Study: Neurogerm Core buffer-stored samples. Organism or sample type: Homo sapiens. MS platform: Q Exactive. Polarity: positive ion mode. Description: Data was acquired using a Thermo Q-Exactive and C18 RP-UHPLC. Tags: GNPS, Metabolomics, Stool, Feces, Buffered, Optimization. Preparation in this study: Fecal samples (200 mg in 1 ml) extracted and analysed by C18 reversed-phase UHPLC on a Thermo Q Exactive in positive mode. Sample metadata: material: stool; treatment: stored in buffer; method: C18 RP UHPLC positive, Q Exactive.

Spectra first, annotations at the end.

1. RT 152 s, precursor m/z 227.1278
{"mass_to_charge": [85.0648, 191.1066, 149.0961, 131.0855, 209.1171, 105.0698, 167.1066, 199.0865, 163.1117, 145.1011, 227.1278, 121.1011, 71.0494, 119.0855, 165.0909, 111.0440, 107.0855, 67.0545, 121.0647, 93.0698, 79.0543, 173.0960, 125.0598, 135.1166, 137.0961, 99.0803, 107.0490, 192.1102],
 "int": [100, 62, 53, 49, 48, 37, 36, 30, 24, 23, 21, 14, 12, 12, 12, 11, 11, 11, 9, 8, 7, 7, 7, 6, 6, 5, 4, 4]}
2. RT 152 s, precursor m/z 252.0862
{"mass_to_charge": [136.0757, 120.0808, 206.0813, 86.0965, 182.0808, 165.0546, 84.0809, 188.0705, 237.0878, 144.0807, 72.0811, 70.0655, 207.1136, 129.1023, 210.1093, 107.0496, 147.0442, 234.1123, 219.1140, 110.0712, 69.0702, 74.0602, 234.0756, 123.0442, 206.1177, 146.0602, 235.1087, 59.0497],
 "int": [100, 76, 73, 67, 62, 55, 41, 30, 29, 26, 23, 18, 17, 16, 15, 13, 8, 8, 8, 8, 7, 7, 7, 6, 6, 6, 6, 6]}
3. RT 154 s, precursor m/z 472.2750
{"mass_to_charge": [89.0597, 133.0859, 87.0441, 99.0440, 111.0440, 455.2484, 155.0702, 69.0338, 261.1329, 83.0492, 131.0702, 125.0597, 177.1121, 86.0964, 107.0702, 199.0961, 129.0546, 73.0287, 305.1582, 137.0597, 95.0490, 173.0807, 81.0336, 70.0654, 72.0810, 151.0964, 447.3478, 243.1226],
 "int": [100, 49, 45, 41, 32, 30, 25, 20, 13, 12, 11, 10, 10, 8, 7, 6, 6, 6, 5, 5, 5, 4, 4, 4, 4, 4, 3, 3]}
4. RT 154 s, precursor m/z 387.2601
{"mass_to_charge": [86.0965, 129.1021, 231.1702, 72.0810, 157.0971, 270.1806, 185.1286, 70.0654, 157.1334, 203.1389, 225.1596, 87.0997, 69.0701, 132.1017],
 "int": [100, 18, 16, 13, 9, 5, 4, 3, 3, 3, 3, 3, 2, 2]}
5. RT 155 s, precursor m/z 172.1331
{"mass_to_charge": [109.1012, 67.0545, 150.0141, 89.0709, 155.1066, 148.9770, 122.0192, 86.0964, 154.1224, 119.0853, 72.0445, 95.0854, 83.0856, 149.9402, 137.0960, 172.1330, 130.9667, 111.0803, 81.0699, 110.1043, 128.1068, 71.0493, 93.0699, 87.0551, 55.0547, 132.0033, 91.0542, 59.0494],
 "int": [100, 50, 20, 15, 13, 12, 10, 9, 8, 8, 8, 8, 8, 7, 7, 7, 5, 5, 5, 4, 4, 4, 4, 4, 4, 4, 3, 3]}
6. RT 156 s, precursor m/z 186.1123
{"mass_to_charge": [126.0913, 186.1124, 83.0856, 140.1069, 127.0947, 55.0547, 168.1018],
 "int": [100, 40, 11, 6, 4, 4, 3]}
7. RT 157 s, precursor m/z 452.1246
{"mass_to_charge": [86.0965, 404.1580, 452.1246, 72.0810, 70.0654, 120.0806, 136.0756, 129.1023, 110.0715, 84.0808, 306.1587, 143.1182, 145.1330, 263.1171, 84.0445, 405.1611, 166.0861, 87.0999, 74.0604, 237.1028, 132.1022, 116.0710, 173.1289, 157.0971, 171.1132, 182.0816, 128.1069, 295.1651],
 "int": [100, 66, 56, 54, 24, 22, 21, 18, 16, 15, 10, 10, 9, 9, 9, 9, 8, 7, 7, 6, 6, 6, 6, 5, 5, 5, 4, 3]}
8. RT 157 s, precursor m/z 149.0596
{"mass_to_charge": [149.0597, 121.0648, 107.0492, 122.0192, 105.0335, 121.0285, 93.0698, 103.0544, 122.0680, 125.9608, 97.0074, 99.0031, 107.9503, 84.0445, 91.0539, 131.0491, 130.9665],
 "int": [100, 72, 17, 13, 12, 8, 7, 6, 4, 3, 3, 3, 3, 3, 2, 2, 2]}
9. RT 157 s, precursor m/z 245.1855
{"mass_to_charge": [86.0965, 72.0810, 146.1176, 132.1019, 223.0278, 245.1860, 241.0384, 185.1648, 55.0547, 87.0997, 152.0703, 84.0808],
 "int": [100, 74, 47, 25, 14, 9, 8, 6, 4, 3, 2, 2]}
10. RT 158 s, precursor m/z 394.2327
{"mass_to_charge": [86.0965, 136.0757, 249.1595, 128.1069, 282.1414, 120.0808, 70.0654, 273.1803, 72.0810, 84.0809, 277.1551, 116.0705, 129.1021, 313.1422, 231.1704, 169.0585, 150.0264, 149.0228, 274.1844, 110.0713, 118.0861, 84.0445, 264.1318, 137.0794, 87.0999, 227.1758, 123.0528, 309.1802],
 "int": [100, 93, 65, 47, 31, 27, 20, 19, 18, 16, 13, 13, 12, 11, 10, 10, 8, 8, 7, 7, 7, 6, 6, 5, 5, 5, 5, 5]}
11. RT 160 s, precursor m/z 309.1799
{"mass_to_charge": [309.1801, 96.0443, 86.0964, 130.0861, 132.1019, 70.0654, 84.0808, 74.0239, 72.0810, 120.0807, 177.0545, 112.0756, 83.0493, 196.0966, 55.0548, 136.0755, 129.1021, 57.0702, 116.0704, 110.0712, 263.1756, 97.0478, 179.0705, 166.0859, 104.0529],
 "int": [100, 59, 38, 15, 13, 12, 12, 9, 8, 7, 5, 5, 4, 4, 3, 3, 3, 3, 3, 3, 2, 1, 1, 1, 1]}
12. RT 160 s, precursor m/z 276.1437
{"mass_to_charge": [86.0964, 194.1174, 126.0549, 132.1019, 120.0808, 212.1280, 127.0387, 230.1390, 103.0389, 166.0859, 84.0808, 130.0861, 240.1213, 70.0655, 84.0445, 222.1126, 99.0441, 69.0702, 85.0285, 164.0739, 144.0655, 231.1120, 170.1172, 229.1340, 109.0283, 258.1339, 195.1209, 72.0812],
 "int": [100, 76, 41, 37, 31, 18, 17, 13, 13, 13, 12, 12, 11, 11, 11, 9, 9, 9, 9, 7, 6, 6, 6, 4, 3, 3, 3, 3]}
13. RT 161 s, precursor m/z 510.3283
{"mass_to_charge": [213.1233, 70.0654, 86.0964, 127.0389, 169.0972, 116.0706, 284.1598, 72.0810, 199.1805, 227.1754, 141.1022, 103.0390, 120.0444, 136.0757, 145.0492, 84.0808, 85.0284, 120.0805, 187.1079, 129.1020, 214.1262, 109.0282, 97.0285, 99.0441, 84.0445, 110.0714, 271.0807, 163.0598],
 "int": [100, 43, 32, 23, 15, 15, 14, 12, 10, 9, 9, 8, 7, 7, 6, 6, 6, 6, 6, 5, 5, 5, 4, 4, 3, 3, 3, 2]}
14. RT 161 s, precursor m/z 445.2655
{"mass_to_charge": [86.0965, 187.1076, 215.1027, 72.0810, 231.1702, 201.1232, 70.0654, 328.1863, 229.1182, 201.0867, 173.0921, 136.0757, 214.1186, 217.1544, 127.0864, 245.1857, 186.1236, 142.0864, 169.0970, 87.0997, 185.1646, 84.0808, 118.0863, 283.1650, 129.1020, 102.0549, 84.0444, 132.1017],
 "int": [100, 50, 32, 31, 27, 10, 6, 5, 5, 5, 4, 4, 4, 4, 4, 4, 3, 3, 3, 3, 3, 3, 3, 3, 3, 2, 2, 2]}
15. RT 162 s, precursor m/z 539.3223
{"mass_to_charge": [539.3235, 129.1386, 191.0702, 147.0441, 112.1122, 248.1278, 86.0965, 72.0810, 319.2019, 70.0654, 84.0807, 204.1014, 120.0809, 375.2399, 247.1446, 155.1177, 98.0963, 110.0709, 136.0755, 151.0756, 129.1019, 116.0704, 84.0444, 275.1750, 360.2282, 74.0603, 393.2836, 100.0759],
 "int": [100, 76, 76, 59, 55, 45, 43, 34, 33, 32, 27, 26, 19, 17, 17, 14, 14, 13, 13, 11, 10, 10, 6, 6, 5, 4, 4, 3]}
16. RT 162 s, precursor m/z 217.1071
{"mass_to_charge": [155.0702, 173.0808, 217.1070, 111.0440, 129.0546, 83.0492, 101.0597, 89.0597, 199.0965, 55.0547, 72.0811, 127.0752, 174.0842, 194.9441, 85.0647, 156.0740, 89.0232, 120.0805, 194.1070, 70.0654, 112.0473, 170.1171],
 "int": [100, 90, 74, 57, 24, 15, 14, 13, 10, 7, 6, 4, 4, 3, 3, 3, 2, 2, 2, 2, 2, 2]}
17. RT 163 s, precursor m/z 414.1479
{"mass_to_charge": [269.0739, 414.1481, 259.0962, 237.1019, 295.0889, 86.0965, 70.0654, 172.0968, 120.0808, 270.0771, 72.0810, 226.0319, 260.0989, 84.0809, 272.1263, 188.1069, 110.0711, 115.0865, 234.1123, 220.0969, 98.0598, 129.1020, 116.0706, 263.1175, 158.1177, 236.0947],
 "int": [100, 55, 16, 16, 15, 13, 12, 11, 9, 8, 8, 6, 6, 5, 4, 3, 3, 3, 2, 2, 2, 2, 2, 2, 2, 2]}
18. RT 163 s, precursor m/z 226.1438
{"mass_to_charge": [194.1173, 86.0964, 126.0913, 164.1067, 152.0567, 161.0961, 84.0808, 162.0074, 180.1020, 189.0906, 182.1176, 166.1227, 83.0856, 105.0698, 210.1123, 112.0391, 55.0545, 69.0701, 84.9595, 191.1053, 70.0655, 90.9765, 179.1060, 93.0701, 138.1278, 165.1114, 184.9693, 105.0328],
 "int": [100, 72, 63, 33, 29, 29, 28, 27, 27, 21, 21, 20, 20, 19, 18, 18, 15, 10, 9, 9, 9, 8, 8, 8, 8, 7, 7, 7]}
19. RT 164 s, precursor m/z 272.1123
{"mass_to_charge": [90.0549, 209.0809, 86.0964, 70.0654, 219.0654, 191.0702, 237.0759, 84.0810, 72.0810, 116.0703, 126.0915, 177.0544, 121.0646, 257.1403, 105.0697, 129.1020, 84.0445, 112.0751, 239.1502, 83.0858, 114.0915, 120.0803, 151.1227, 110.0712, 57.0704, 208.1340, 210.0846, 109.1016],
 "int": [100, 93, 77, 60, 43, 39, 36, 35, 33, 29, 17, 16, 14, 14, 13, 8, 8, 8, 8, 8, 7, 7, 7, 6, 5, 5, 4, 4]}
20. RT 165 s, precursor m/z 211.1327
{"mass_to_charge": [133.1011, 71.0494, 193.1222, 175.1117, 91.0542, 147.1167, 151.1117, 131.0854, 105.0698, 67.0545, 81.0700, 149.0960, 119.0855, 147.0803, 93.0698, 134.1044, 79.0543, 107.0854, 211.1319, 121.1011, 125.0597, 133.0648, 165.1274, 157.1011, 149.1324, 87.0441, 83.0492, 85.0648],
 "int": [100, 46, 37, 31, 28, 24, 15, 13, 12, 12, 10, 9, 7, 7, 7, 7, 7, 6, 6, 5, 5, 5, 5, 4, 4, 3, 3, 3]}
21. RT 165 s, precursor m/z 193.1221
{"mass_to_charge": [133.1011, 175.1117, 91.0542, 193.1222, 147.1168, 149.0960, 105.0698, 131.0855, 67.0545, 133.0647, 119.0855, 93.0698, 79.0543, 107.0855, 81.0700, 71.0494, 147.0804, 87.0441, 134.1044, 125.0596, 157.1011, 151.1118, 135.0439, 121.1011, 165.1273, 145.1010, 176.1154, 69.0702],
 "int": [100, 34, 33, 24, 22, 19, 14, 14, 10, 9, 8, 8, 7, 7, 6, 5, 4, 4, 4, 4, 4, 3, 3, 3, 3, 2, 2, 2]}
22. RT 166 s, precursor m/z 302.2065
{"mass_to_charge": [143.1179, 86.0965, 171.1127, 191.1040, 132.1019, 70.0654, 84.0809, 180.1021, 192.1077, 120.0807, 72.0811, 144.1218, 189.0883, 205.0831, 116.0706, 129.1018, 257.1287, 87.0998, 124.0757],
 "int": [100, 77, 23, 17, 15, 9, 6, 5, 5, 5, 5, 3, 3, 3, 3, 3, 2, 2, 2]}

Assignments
1 (227.1278): Tentative: 12-hydroxyjasmonic acid (C12H18O4, [M+H]+), C1(CC=CCCO)C(=O)CCC1CC(=O)O, or a close isomer.
Peak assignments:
227.1278 = C12H19O4+ precursor
209.1171 = C12H17O3+ (H2O lost)
191.1066 = C12H15O2+ (2 H2O lost)
173.0960 = C12H13O+ (3 H2O lost)
167.1066 = C10H15O2+ (C2H4O2 lost)
165.0909 = C10H13O2+ (C2H6O2 lost)
163.1117 = C11H15O+ (CH2O2 + H2O lost)
149.0961 = C10H13O+ (C2H6O3 lost)
145.1011 = C11H13+ (CH6O4 lost)
137.0961 = C9H13O+ (C3H6O3 lost)
131.0855 = C10H11+ (C2H8O4 lost)
125.0598 = C7H9O2+ (C5H10O2 lost)
119.0855 = C9H11+ (C3H8O4 lost)
111.0440 = C6H7O2+ (C6H12O2 lost)
105.0698 = C8H9+ (C4H10O4 lost)
93.0698 = C7H9+ (C5H10O4 lost)
85.0648 = C5H9O+ (C7H10O3 lost)
79.0543 = C6H7+ (C6H12O4 lost)
71.0494 = C4H7O+ (C8H12O3 lost)
67.0545 = C5H7+ (C7H12O4 lost)
2 (252.0862): Ion C12H14NO5+, likely [M+H]+ of C12H13NO5; structure open.
Ranked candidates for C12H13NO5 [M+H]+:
3-(4-hydroxyphenyl)-2-(2-oxopropanoylamino)propanoic acid, CC(=O)C(=O)NC(Cc1ccc(O)cc1)C(=O)O (in silico), p=20%
O=CCC(=O)NC(Cc1ccc(O)cc1)C(=O)O (in silico), p=3%
not listed, p=77%
Peak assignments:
234.0756 = C12H12NO4+ (H2O lost)
206.0813 = C11H12NO3+ (CH2O2 lost)
188.0705 = C11H10NO2+ (CH2O2 + H2O lost)
182.0808 = C9H12NO3+ (C3H2O2 lost)
165.0546 = C9H9O3+ (C3H5NO2 lost)
147.0442 = C9H7O2+ (C3H7NO3 lost)
146.0602 = C9H8NO+ (C3H6O4 lost)
144.0807 = C10H10N+ (C2H4O5 lost)
136.0757 = C8H10NO+ (C4H4O4 lost)
123.0442 = C7H7O2+ (C5H7NO3 lost)
120.0808 = C8H10N+ (C4H4O5 lost)
107.0496 = C7H7O+ (C5H7NO4 lost)
84.0809 = C5H10N+ (C7H4O5 lost)
74.0602 = C3H8NO+ (C9H6O4 lost)
72.0811 = C4H10N+ (C8H4O5 lost)
70.0655 = C4H8N+ (C8H6O5 lost)
69.0702 = C5H9+ (C7H5NO5 lost)
59.0497 = C3H7O+ (C9H7NO4 lost)
3 (472.2750): Ion C20H42NO11+, likely [M+NH4]+ of C20H38O11; structure open.
Ranked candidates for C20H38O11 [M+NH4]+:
OCCOCCOCCOCCOC1COC2C(OCCOCCOCCO)COC12 (in silico), p=12%
OCCOCCOCCOCCOC=COC=COCCOCCOCCOCCO (in silico), p=3%
not listed, p=85%
Peak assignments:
455.2484 = C20H39O11+ (NH3 lost)
199.0961 = C10H15O4+
177.1121 = C8H17O4+
173.0807 = C8H13O4+
155.0702 = C8H11O3+
137.0597 = C8H9O2+
133.0859 = C6H13O3+
131.0702 = C6H11O3+
129.0546 = C6H9O3+
125.0597 = C7H9O2+
111.0440 = C6H7O2+
107.0702 = C4H11O3+
99.0440 = C5H7O2+
95.0490 = C6H7O+
89.0597 = C4H9O2+
87.0441 = C4H7O2+
83.0492 = C5H7O+
81.0336 = C5H5O+
73.0287 = C3H5O2+
69.0338 = C4H5O+
4 (387.2601): Ion C18H35N4O5+, likely [M+H]+ of C18H34N4O5; structure open.
Peak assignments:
270.1806 = C13H24N3O3+ (C5H11NO2 lost)
231.1702 = C11H23N2O3+ (C7H12N2O2 lost)
157.0971 = C7H13N2O2+
129.1021 = C6H13N2O+
86.0965 = C5H12N+
72.0810 = C4H10N+
5 (172.1331): Composition C9H18NO2+; not identified further.
Peak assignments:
172.1330 = C9H18NO2+ precursor
155.1066 = C9H15O2+ (NH3 lost)
154.1224 = C9H16NO+ (H2O lost)
137.0960 = C9H13O+ (H2O + NH3 lost)
119.0853 = C9H11+ (2 H2O + NH3 lost)
111.0803 = C7H11O+ (C2H7NO lost)
109.1012 = C8H13+ (CH5NO2 lost)
95.0854 = C7H11+ (C2H7NO2 lost)
83.0856 = C6H11+ (C3H7NO2 lost)
81.0699 = C6H9+ (C3H9NO2 lost)
71.0493 = C4H7O+ (C5H11NO lost)
67.0545 = C5H7+ (C4H11NO2 lost)
6 (186.1123): Composition C9H16NO3+; not identified further. Possibly formed in the source.
Peak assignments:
186.1124 = C9H16NO3+ precursor
140.1069 = C8H14NO+ (CH2O2 lost)
126.0913 = C7H12NO+ (C2H4O2 lost)
83.0856 = C6H11+ (C3H5NO3 lost)
7 (452.1246): Ion C21H23N3NaO5S+, likely [M+Na]+ of C21H23N3O5S; structure open. This ion alone may not settle the call.
Peak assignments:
452.1246 = C21H23N3NaO5S+ precursor
404.1580 = C21H23N3NaO4+ (OS lost)
263.1171 = C17H15N2O+ (C4H8NNaO4S lost)
182.0816 = C9H12NO3+
173.1289 = C8H17N2O2+
171.1132 = C8H15N2O2+
166.0861 = C9H12NO2+
157.0971 = C7H13N2O2+
145.1330 = C7H17N2O+
143.1182 = C7H15N2O+
136.0756 = C8H10NO+
132.1022 = C6H14NO2+
129.1023 = C6H13N2O+
128.1069 = C7H14NO+
120.0806 = C8H10N+
116.0710 = C5H10NO2+
110.0715 = C5H8N3+
86.0965 = C5H12N+
84.0808 = C5H10N+
84.0445 = C4H6NO+
74.0604 = C3H8NO+
72.0810 = C4H10N+
70.0654 = C4H8N+
8 (149.0596): Composition C9H9O2+; not identified further. Possibly formed in the source.
Peak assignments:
149.0597 = C9H9O2+ precursor
121.0648 = C8H9O+ (CO lost)
121.0285 = C7H5O2+ (C2H4 lost)
107.0492 = C7H7O+ (C2H2O lost)
105.0335 = C7H5O+ (C2H4O lost)
103.0544 = C8H7+ (CH2O2 lost)
93.0698 = C7H9+ (C2O2 lost)
9 (245.1855): Ion C12H25N2O3+, likely [M+H]+ of C12H24N2O3; structure open.
Peak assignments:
245.1860 = C12H25N2O3+ precursor
185.1648 = C10H21N2O+ (C2H4O2 lost)
146.1176 = C7H16NO2+ (C5H9NO lost)
132.1019 = C6H14NO2+ (C6H11NO lost)
86.0965 = C5H12N+ (C7H13NO3 lost)
72.0810 = C4H10N+ (C8H15NO3 lost)
10 (394.2327): Ion C20H32N3O5+, likely [M+H]+ of C20H31N3O5; structure open.
Peak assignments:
309.1802 = C16H25N2O4+ (C4H7NO lost)
277.1551 = C15H21N2O3+ (C5H11NO2 lost)
273.1803 = C13H25N2O4+ (C7H7NO lost)
249.1595 = C14H21N2O2+ (C6H11NO3 lost)
231.1704 = C11H23N2O3+ (C9H9NO2 lost)
227.1758 = C12H23N2O2+ (C8H9NO3 lost)
149.0228 = C8H5O3+
136.0757 = C8H10NO+
129.1021 = C6H13N2O+
128.1069 = C7H14NO+
120.0808 = C8H10N+
118.0861 = C5H12NO2+
116.0705 = C5H10NO2+
110.0713 = C5H8N3+
86.0965 = C5H12N+
84.0809 = C5H10N+
84.0445 = C4H6NO+
72.0810 = C4H10N+
70.0654 = C4H8N+
11 (309.1799): Best ion formula, uncertain: C16H25N2O4+.
Peak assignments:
309.1801 = C16H25N2O4+ precursor
196.0966 = C10H14NO3+ (C6H11NO lost)
177.0545 = C10H9O3+ (C6H16N2O lost)
136.0755 = C8H10NO+ (C8H15NO3 lost)
132.1019 = C6H14NO2+ (C10H11NO2 lost)
130.0861 = C6H12NO2+ (C10H13NO2 lost)
129.1021 = C6H13N2O+ (C10H12O3 lost)
120.0807 = C8H10N+ (C8H15NO4 lost)
116.0704 = C5H10NO2+ (C11H15NO2 lost)
112.0756 = C6H10NO+ (C10H15NO3 lost)
96.0443 = C5H6NO+
86.0964 = C5H12N+
84.0808 = C5H10N+
83.0493 = C5H7O+
74.0239 = C2H4NO2+
72.0810 = C4H10N+
70.0654 = C4H8N+
57.0702 = C4H9+
55.0548 = C4H7+
12 (276.1437): Ion C12H22NO6+, likely [M+H]+ of C12H21NO6; structure open.
Ranked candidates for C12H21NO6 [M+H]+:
CCC(C)C(NC(=O)CC(C)(O)CC(=O)O)C(=O)O (in silico), p=17%
not listed, p=83%
Peak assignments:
230.1390 = C11H20NO4+ (CH2O2 lost)
222.1126 = C12H16NO3+ (3 H2O lost)
212.1280 = C11H18NO3+ (CH2O2 + H2O lost)
194.1174 = C11H16NO2+ (CH6O4 lost)
170.1172 = C9H16NO2+ (C3H6O4 lost)
166.0859 = C9H12NO2+ (C3H10O4 lost)
144.0655 = C6H10NO3+ (C6H12O3 lost)
132.1019 = C6H14NO2+ (C6H8O4 lost)
130.0861 = C6H12NO2+ (C6H10O4 lost)
127.0387 = C6H7O3+ (C6H15NO3 lost)
126.0549 = C6H8NO2+ (C6H14O4 lost)
120.0808 = C8H10N+ (C4H12O6 lost)
103.0389 = C4H7O3+ (C8H15NO3 lost)
99.0441 = C5H7O2+ (C7H15NO4 lost)
86.0964 = C5H12N+ (C7H10O6 lost)
85.0285 = C4H5O2+ (C8H17NO4 lost)
84.0808 = C5H10N+ (C7H12O6 lost)
84.0445 = C4H6NO+ (C8H16O5 lost)
70.0655 = C4H8N+
69.0702 = C5H9+
13 (510.3283): Ion C25H44N5O6+, likely [M+H]+ of C25H43N5O6; structure open.
Ranked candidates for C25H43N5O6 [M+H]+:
CC(C)CC(N)C(=O)NC(CC(C)C)C(=O)NC(C)C(=O)N1CCCC1C(=O)N1CCCC1C(=O)O (in silico), p=6%
CCC(C)C(N)C(=O)NC(C(=O)NC(C)C(=O)N1CCCC1C(=O)N1CCCC1C(=O)O)C(C)CC (in silico), p=3%
CCC(C)C(NC(=O)C(N)CC(C)C)C(=O)NC(C)C(=O)N1CCCC1C(=O)N1CCCC1C(=O)O (in silico), p=3%
not listed, p=88%
Peak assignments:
284.1598 = C13H22N3O4+
227.1754 = C12H23N2O2+
213.1233 = C10H17N2O3+
199.1805 = C11H23N2O+
187.1079 = C8H15N2O3+
169.0972 = C8H13N2O2+
145.0492 = C6H9O4+
141.1022 = C7H13N2O+
136.0757 = C8H10NO+
129.1020 = C6H13N2O+
127.0389 = C6H7O3+
120.0805 = C8H10N+
120.0444 = C7H6NO+
116.0706 = C5H10NO2+
109.0282 = C6H5O2+
103.0390 = C4H7O3+
86.0964 = C5H12N+
85.0284 = C4H5O2+
84.0808 = C5H10N+
72.0810 = C4H10N+
70.0654 = C4H8N+
14 (445.2655): Ion C20H37N4O7+, likely [M+H]+ of C20H36N4O7; structure open.
Peak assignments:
328.1863 = C15H26N3O5+ (C5H11NO2 lost)
231.1702 = C11H23N2O3+
229.1182 = C10H17N2O4+
215.1027 = C9H15N2O4+
214.1186 = C9H16N3O3+
201.1232 = C9H17N2O3+
201.0867 = C8H13N2O4+
187.1076 = C8H15N2O3+
173.0921 = C7H13N2O3+
136.0757 = C8H10NO+
86.0965 = C5H12N+
72.0810 = C4H10N+
70.0654 = C4H8N+
15 (539.3223): Ion C30H43N4O5+, likely [M+H]+ of C30H42N4O5; structure open.
Peak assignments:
539.3235 = C30H43N4O5+ precursor
375.2399 = C20H31N4O3+ (C10H12O2 lost)
360.2282 = C20H30N3O3+ (C10H13NO2 lost)
319.2019 = C18H27N2O3+
275.1750 = C16H23N2O2+
248.1278 = C14H18NO3+
247.1446 = C14H19N2O2+
204.1014 = C12H14NO2+
191.0702 = C11H11O3+
155.1177 = C8H15N2O+
151.0756 = C9H11O2+
147.0441 = C9H7O2+
136.0755 = C8H10NO+
129.1386 = C7H17N2+
129.1019 = C6H13N2O+
120.0809 = C8H10N+
116.0704 = C5H10NO2+
112.1122 = C7H14N+
110.0709 = C5H8N3+
100.0759 = C5H10NO+
98.0963 = C6H12N+
86.0965 = C5H12N+
84.0807 = C5H10N+
84.0444 = C4H6NO+
74.0603 = C3H8NO+
72.0810 = C4H10N+
70.0654 = C4H8N+
16 (217.1071): Composition C10H17O5+; not identified further.
Peak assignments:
217.1070 = C10H17O5+ precursor
199.0965 = C10H15O4+ (H2O lost)
173.0808 = C8H13O4+ (C2H4O lost)
155.0702 = C8H11O3+ (C2H6O2 lost)
129.0546 = C6H9O3+ (C4H8O2 lost)
127.0752 = C7H11O2+ (C3H6O3 lost)
111.0440 = C6H7O2+ (C4H10O3 lost)
101.0597 = C5H9O2+ (C5H8O3 lost)
89.0597 = C4H9O2+ (C6H8O3 lost)
83.0492 = C5H7O+ (C5H10O4 lost)
55.0547 = C4H7+ (C6H10O5 lost)
17 (414.1479): Ion C21H24N3O4S+, likely [M+H]+ of C21H23N3O4S; structure open.
Ranked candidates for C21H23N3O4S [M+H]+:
O=C(O)COCCN1CCN(C2=Nc3ccc(O)cc3Sc3ccccc32)CC1 (in silico), p=7%
O=C(O)COCCN1CCN(C2=Nc3ccccc3Sc3ccc(O)cc32)CC1 (in silico), p=3%
O=C(O)COCCN1CCN(C2=Nc3cccc(O)c3Sc3ccccc32)CC1 (in silico), p=3%
not listed, p=87%
Peak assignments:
414.1481 = C21H24N3O4S+ precursor
295.0889 = C17H15N2OS+ (C4H9NO3 lost)
269.0739 = C15H13N2OS+ (C6H11NO3 lost)
259.0962 = C15H15O4+ (C6H9N3S lost)
237.1019 = C15H13N2O+ (C6H11NO3S lost)
226.0319 = C13H8NOS+ (C8H16N2O3 lost)
172.0968 = C8H14NO3+
120.0808 = C8H10N+
86.0965 = C5H12N+
84.0809 = C5H10N+
72.0810 = C4H10N+
70.0654 = C4H8N+
18 (226.1438): Composition C12H20NO3+; not identified further.
Peak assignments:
210.1123 = C11H16NO3+ (CH4 lost)
194.1173 = C11H16NO2+ (CH4O lost)
182.1176 = C10H16NO2+ (C2H4O lost)
180.1020 = C10H14NO2+ (C2H6O lost)
179.1060 = C11H15O2+ (CH5NO lost)
166.1227 = C10H16NO+ (C2H4O2 lost)
164.1067 = C10H14NO+ (C2H6O2 lost)
161.0961 = C11H13O+ (CH7NO2 lost)
138.1278 = C9H16N+ (C3H4O3 lost)
126.0913 = C7H12NO+ (C5H8O2 lost)
112.0391 = C5H6NO2+ (C7H14O lost)
105.0698 = C8H9+ (C4H11NO3 lost)
105.0328 = C7H5O+ (C5H15NO2 lost)
93.0701 = C7H9+ (C5H11NO3 lost)
86.0964 = C5H12N+ (C7H8O3 lost)
84.0808 = C5H10N+ (C7H10O3 lost)
83.0856 = C6H11+ (C6H9NO3 lost)
70.0655 = C4H8N+ (C8H12O3 lost)
69.0701 = C5H9+ (C7H11NO3 lost)
55.0545 = C4H7+ (C8H13NO3 lost)
19 (272.1123): Composition C12H18NO6+; not identified further.
Peak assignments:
237.0759 = C12H13O5+ (H2O + NH3 lost)
219.0654 = C12H11O4+ (2 H2O + NH3 lost)
209.0809 = C11H13O4+ (CH5NO2 lost)
191.0702 = C11H11O3+ (CH7NO3 lost)
177.0544 = C10H9O3+ (C2H9NO3 lost)
121.0646 = C8H9O+ (C4H9NO5 lost)
109.1016 = C8H13+ (C4H5NO6 lost)
105.0697 = C8H9+ (C4H9NO6 lost)
83.0858 = C6H11+ (C6H7NO6 lost)
57.0704 = C4H9+
20 (211.1327): Ion C12H19O3+, likely [M+H]+ of C12H18O3; structure open.
Ranked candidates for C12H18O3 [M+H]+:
Jasmonic acid, CCC=CCC1C(=O)CCC1CC(=O)O, p=40%
not listed, p=60%
Peak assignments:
211.1319 = C12H19O3+ precursor
193.1222 = C12H17O2+ (H2O lost)
175.1117 = C12H15O+ (2 H2O lost)
165.1274 = C11H17O+ (CH2O2 lost)
157.1011 = C12H13+ (3 H2O lost)
151.1117 = C10H15O+ (C2H4O2 lost)
149.0960 = C10H13O+ (C2H6O2 lost)
147.1167 = C11H15+ (CH2O2 + H2O lost)
147.0803 = C10H11O+ (C2H8O2 lost)
133.1011 = C10H13+ (C2H6O3 lost)
133.0648 = C9H9O+ (C3H10O2 lost)
131.0854 = C10H11+ (C2H8O3 lost)
125.0597 = C7H9O2+ (C5H10O lost)
121.1011 = C9H13+ (C3H6O3 lost)
119.0855 = C9H11+ (C3H8O3 lost)
107.0854 = C8H11+ (C4H8O3 lost)
105.0698 = C8H9+ (C4H10O3 lost)
93.0698 = C7H9+ (C5H10O3 lost)
91.0542 = C7H7+ (C5H12O3 lost)
81.0700 = C6H9+ (C6H10O3 lost)
79.0543 = C6H7+ (C6H12O3 lost)
71.0494 = C4H7O+ (C8H12O2 lost)
67.0545 = C5H7+ (C7H12O3 lost)
21 (193.1221): Composition C12H17O2+; not identified further. May be an in-source fragment of 20.
Peak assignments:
193.1222 = C12H17O2+ precursor
175.1117 = C12H15O+ (H2O lost)
149.0960 = C10H13O+ (C2H4O lost)
147.1168 = C11H15+ (CH2O2 lost)
147.0804 = C10H11O+ (C2H6O lost)
133.1011 = C10H13+ (C2H4O2 lost)
133.0647 = C9H9O+ (C3H8O lost)
131.0855 = C10H11+ (C2H6O2 lost)
119.0855 = C9H11+ (C3H6O2 lost)
107.0855 = C8H11+ (C4H6O2 lost)
105.0698 = C8H9+ (C4H8O2 lost)
93.0698 = C7H9+ (C5H8O2 lost)
91.0542 = C7H7+ (C5H10O2 lost)
87.0441 = C4H7O2+ (C8H10 lost)
81.0700 = C6H9+ (C6H8O2 lost)
79.0543 = C6H7+ (C6H10O2 lost)
71.0494 = C4H7O+ (C8H10O lost)
67.0545 = C5H7+ (C7H10O2 lost)
22 (302.2065): Level 3: related to the [M+H]+ ion of ValylIsoleucine, CCC(C)C(NC(=O)C(N)C(C)C)C(=O)O, with +C3H5NO (+71.0371 Da). 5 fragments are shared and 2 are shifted. That gives C14H27N3O4 ([M+H]+). The formula is firmer than the structure.
Peak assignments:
143.1179 = C7H15N2O+ (C7H13NO3 lost)
132.1019 = C6H14NO2+ (C8H14N2O2 lost)
129.1018 = C6H13N2O+ (C8H15NO3 lost)
116.0706 = C5H10NO2+ (C9H18N2O2 lost)
86.0965 = C5H12N+
84.0809 = C5H10N+
72.0811 = C4H10N+
70.0654 = C4H8N+
